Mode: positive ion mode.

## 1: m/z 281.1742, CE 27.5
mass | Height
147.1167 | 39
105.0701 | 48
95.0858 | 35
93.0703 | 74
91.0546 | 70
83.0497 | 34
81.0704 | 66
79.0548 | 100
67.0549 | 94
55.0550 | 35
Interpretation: Composition C16H25O4+; not identified further.
Peak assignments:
- 55.0550 C4H7+
- 67.0549 C5H7+
- 79.0548 C6H7+
- 81.0704 C6H9+
- 83.0497 C5H7O+ (loss of C11H18O3)
- 91.0546 C7H7+ (loss of C9H18O4)
- 93.0703 C7H9+ (loss of C9H16O4)
- 95.0858 C7H11+ (loss of C9H14O4)
- 105.0701 C8H9+ (loss of C8H16O4)
- 147.1167 C11H15+ (loss of C5H10O4)

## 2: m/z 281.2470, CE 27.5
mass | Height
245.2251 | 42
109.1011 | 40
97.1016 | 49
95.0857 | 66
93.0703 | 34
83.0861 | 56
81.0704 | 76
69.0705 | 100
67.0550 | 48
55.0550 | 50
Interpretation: Composition C18H33O2+; not identified further.
Peak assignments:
- 55.0550 C4H7+
- 67.0550 C5H7+
- 69.0705 C5H9+
- 81.0704 C6H9+
- 83.0861 C6H11+ (loss of C12H22O2)
- 93.0703 C7H9+ (loss of C11H24O2)
- 95.0857 C7H11+ (loss of C11H22O2)
- 97.1016 C7H13+ (loss of C11H20O2)
- 109.1011 C8H13+ (loss of C10H20O2)

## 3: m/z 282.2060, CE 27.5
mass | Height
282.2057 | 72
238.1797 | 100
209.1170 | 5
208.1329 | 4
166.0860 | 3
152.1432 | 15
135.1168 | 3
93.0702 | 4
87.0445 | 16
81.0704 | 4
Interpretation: Best ion formula, uncertain: C16H28NO3+.
Peak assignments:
- 87.0445 C4H7O2+ (loss of C12H21NO)
- 93.0702 C7H9+ (loss of C9H19NO3)
- 152.1432 C10H18N+ (loss of C6H10O3)
- 209.1170 C12H17O3+ (loss of C4H11N)
- 238.1797 C14H24NO2+ (loss of C2H4O)
- 282.2057 C16H28NO3+ (precursor)

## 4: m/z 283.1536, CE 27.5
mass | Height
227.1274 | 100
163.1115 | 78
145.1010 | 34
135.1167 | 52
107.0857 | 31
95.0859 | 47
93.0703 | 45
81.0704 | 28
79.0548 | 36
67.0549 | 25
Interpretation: Ion C15H23O5+, likely [M+H]+ of C15H22O5; structure open.
Peak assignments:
- 67.0549 C5H7+
- 79.0548 C6H7+
- 81.0704 C6H9+
- 93.0703 C7H9+ (loss of C8H14O5)
- 95.0859 C7H11+ (loss of C8H12O5)
- 107.0857 C8H11+ (loss of C7H12O5)
- 135.1167 C10H15+ (loss of C5H8O5)
- 145.1010 C11H13+ (loss of C4H10O5)
- 163.1115 C11H15O+ (loss of C4H8O4)
- 227.1274 C12H19O4+ (loss of C3H4O)

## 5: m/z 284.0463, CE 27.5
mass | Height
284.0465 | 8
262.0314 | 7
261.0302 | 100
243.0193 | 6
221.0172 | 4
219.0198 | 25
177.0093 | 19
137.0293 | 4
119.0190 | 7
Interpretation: Unknown.

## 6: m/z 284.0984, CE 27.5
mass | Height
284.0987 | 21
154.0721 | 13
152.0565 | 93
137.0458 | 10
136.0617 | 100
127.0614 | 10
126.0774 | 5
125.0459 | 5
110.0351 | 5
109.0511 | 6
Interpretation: Composition C10H14N5O5+; not identified further.
Peak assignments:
- 109.0511 C4H5N4+ (loss of C6H9NO5)
- 110.0351 C4H4N3O+ (loss of C6H10N2O4)
- 125.0459 C4H5N4O+ (loss of C6H9NO4)
- 127.0614 C4H7N4O+ (loss of C6H7NO4)
- 136.0617 C5H6N5+ (loss of C5H8O5)
- 137.0458 C5H5N4O+ (loss of C5H9NO4)
- 152.0565 C5H6N5O+ (loss of C5H8O4)
- 284.0987 C10H14N5O5+ (precursor)

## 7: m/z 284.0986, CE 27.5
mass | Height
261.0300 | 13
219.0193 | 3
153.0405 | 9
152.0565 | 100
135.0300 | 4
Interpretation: Ion C10H14N5O5+, likely [M+H]+ of C10H13N5O5; structure open.
Peak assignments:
- 152.0565 C5H6N5O+ (loss of C5H8O4)
- 153.0405 C5H5N4O2+ (loss of C5H9NO3)
Structure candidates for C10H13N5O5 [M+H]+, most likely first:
- Guanosine, Nc1nc2c(ncn2C2OC(CO)C(O)C2O)c(=O)[nH]1: 0.43
- other: 0.57

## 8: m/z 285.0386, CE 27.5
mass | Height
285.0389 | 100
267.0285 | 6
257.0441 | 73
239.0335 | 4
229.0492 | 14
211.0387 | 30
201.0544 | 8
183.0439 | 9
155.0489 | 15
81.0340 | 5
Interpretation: Ion C15H9O6+, likely [M+H]+ of C15H8O6; structure open.
Peak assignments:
- 155.0489 C11H7O+ (loss of C4H2O5)
- 183.0439 C12H7O2+ (loss of C3H2O4)
- 201.0544 C12H9O3+ (loss of C3O3)
- 211.0387 C13H7O3+ (loss of C2H2O3)
- 229.0492 C13H9O4+ (loss of C2O2)
- 257.0441 C14H9O5+ (loss of CO)
- 285.0389 C15H9O6+ (precursor)

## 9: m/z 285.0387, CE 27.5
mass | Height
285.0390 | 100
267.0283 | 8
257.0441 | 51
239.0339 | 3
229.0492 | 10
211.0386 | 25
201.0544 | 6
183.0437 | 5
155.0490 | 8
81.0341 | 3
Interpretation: Ion C15H9O6+, likely [M+H]+ of C15H8O6; structure open.
Peak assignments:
- 155.0490 C11H7O+ (loss of C4H2O5)
- 183.0437 C12H7O2+ (loss of C3H2O4)
- 201.0544 C12H9O3+ (loss of C3O3)
- 211.0386 C13H7O3+ (loss of C2H2O3)
- 229.0492 C13H9O4+ (loss of C2O2)
- 257.0441 C14H9O5+ (loss of CO)
- 285.0390 C15H9O6+ (precursor)

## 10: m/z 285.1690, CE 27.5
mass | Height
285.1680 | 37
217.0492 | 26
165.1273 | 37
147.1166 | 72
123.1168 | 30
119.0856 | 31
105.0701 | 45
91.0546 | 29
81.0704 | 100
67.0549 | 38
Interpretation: Composition C15H25O5+; not identified further.
Peak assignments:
- 67.0549 C5H7+
- 81.0704 C6H9+
- 91.0546 C7H7+ (loss of C8H18O5)
- 105.0701 C8H9+ (loss of C7H16O5)
- 119.0856 C9H11+ (loss of C6H14O5)
- 123.1168 C9H15+ (loss of C6H10O5)
- 147.1166 C11H15+ (loss of C4H10O5)
- 165.1273 C11H17O+ (loss of C4H8O4)
- 285.1680 C15H25O5+ (precursor)

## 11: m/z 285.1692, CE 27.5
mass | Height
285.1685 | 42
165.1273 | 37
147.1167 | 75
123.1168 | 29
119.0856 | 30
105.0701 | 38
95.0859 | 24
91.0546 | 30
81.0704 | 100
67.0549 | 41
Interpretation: Composition C15H25O5+; not identified further.
Peak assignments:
- 67.0549 C5H7+
- 81.0704 C6H9+
- 91.0546 C7H7+ (loss of C8H18O5)
- 95.0859 C7H11+ (loss of C8H14O5)
- 105.0701 C8H9+ (loss of C7H16O5)
- 119.0856 C9H11+ (loss of C6H14O5)
- 123.1168 C9H15+ (loss of C6H10O5)
- 147.1167 C11H15+ (loss of C4H10O5)
- 165.1273 C11H17O+ (loss of C4H8O4)
- 285.1685 C15H25O5+ (precursor)

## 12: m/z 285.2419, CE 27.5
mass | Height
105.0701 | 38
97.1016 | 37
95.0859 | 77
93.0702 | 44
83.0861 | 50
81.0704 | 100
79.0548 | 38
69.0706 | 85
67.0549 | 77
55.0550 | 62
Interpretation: Composition C17H33O3+; not identified further.
Peak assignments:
- 55.0550 C4H7+
- 67.0549 C5H7+
- 69.0706 C5H9+
- 79.0548 C6H7+
- 81.0704 C6H9+
- 83.0861 C6H11+
- 93.0702 C7H9+ (loss of C10H24O3)
- 95.0859 C7H11+ (loss of C10H22O3)
- 97.1016 C7H13+ (loss of C10H20O3)
- 105.0701 C8H9+ (loss of C9H24O3)

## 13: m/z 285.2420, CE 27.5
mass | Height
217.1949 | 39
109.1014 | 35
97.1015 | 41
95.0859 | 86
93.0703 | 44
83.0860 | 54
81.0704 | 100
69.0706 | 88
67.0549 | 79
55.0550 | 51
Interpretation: Composition C17H33O3+; not identified further.
Peak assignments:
- 55.0550 C4H7+
- 67.0549 C5H7+
- 69.0706 C5H9+
- 81.0704 C6H9+
- 83.0860 C6H11+
- 93.0703 C7H9+ (loss of C10H24O3)
- 95.0859 C7H11+ (loss of C10H22O3)
- 97.1015 C7H13+ (loss of C10H20O3)
- 109.1014 C8H13+ (loss of C9H20O3)
- 217.1949 C16H25+ (loss of CH8O3)

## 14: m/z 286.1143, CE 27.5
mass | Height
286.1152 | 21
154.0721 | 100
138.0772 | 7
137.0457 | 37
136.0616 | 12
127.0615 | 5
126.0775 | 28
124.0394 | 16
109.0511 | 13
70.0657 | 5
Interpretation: Ion C10H16N5O5+, likely [M+H]+ of C10H15N5O5; structure open.
Peak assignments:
- 70.0657 C4H8N+
- 109.0511 C4H5N4+ (loss of C6H11NO5)
- 124.0394 C6H6NO2+ (loss of C4H10N4O3)
- 127.0615 C4H7N4O+ (loss of C6H9NO4)
- 137.0457 C5H5N4O+ (loss of C5H11NO4)
- 154.0721 C5H8N5O+ (loss of C5H8O4)
- 286.1152 C10H16N5O5+ (precursor)
Structure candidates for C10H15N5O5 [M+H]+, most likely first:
- Nc1ncnc(NC2OC(CO)C(O)C2O)c1NC=O: 0.04
- Nc1ncnc2c1NC(O)N2C1OC(CO)C(O)C1O: 0.04
- N=C1C2N=CN(C3OC(CO)C(O)C3O)C2N=CN1O: 0.03
- other: 0.89

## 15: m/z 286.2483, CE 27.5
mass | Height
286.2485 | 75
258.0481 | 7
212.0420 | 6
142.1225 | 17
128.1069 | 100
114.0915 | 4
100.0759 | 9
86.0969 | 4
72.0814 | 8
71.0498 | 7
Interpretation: Ion C15H32N3O2+, likely [M+H]+ of C15H31N3O2; structure open.
Peak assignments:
- 71.0498 C4H7O+
- 72.0814 C4H10N+
- 100.0759 C5H10NO+ (loss of C10H22N2O)
- 114.0915 C6H12NO+ (loss of C9H20N2O)
- 128.1069 C7H14NO+ (loss of C8H18N2O)
- 142.1225 C8H16NO+ (loss of C7H16N2O)
- 286.2485 C15H32N3O2+ (precursor)
Structure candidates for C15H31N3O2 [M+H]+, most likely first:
- CCCC(=O)NCCCCNCCCNC(=O)CCC (in silico): 0.09
- CC(C)C(=O)NCCCCNCCCNC(=O)C(C)C (in silico): 0.06
- other: 0.85

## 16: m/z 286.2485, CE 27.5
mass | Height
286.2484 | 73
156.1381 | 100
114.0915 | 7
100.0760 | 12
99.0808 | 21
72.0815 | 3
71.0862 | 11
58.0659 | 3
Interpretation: Ion C15H32N3O2+, likely [M+H]+ of C15H31N3O2; structure open.
Peak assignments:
- 71.0862 C5H11+
- 99.0808 C6H11O+ (loss of C9H21N3O)
- 100.0760 C5H10NO+ (loss of C10H22N2O)
- 114.0915 C6H12NO+ (loss of C9H20N2O)
- 156.1381 C9H18NO+ (loss of C6H14N2O)
- 286.2484 C15H32N3O2+ (precursor)
Structure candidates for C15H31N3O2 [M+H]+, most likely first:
- CCCCCC(=O)NCCCCNCCCNC(C)=O (in silico): 0.09
- CC(=O)NCCCCNCCCNC(=O)C(C)C(C)C (in silico): 0.04
- CCCCCC(=O)NCCCNCCCCNC(C)=O (in silico): 0.04
- CC(=O)NCCCNCCCCNC(=O)C(C)C(C)C (in silico): 0.03
- other: 0.80

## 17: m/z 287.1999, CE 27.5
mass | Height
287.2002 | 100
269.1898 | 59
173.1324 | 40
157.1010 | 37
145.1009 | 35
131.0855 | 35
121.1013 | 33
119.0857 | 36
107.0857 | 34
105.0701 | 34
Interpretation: Composition C19H27O2+; not identified further.
Peak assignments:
- 105.0701 C8H9+ (loss of C11H18O2)
- 107.0857 C8H11+ (loss of C11H16O2)
- 119.0857 C9H11+ (loss of C10H16O2)
- 121.1013 C9H13+ (loss of C10H14O2)
- 131.0855 C10H11+ (loss of C9H16O2)
- 145.1009 C11H13+ (loss of C8H14O2)
- 157.1010 C12H13+ (loss of C7H14O2)
- 173.1324 C13H17+ (loss of C6H10O2)
- 269.1898 C19H25O+ (loss of H2O)
- 287.2002 C19H27O2+ (precursor)

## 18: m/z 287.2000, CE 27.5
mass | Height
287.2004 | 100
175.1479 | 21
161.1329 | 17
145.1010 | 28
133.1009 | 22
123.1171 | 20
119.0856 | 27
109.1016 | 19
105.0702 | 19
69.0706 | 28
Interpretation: Composition C19H27O2+; not identified further.
Peak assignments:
- 69.0706 C5H9+
- 105.0702 C8H9+ (loss of C11H18O2)
- 109.1016 C8H13+ (loss of C11H14O2)
- 119.0856 C9H11+ (loss of C10H16O2)
- 123.1171 C9H15+ (loss of C10H12O2)
- 133.1009 C10H13+ (loss of C9H14O2)
- 145.1010 C11H13+ (loss of C8H14O2)
- 161.1329 C12H17+ (loss of C7H10O2)
- 175.1479 C13H19+ (loss of C6H8O2)
- 287.2004 C19H27O2+ (precursor)

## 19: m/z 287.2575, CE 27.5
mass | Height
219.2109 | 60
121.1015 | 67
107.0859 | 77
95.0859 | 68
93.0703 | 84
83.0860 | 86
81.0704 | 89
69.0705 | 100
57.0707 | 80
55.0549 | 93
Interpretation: Ion C17H35O3+, likely [M+H]+ of C17H34O3; structure open. Class: Fatty Acyls.
Peak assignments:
- 55.0549 C4H7+
- 57.0707 C4H9+
- 69.0705 C5H9+
- 81.0704 C6H9+
- 83.0860 C6H11+
- 93.0703 C7H9+ (loss of C10H26O3)
- 95.0859 C7H11+ (loss of C10H24O3)
- 107.0859 C8H11+ (loss of C9H24O3)
- 121.1015 C9H13+ (loss of C8H22O3)
- 219.2109 C16H27+ (loss of CH8O3)
Structure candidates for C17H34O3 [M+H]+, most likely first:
- methyl 10-hydroxyhexadecanoate, CCCCCCC(O)CCCCCCCCC(=O)OC: 0.05
- methyl 9-hydroxyhexadecanoate, CCCCCCCC(O)CCCCCCCC(=O)OC: 0.05
- Methyl 16-hydroxyhexadecanoate, COC(=O)CCCCCCCCCCCCCCCO: 0.04
- methyl 8-hydroxyhexadecanoate, CCCCCCCCC(O)CCCCCCC(=O)OC: 0.03
- methyl 7-hydroxyhexadecanoate, CCCCCCCCCC(O)CCCCCC(=O)OC: 0.03
- other: 0.80

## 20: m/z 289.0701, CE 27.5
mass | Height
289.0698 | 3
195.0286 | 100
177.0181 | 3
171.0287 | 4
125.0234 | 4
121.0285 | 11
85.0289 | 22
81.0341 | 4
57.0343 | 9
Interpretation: Ion C15H13O6+, likely [M+H]+ of C15H12O6; structure open.
Peak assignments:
- 57.0343 C3H5O+
- 85.0289 C4H5O2+
- 121.0285 C7H5O2+ (loss of C8H8O4)
- 125.0234 C6H5O3+ (loss of C9H8O3)
- 195.0286 C9H7O5+ (loss of C6H6O)
- 289.0698 C15H13O6+ (precursor)

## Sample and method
Organism listed for the study: Bombax ceiba
Acquired on: Q Exactive
Title: Reference metabolome of Bombax ceiba, several tissues, redundant spectra removed
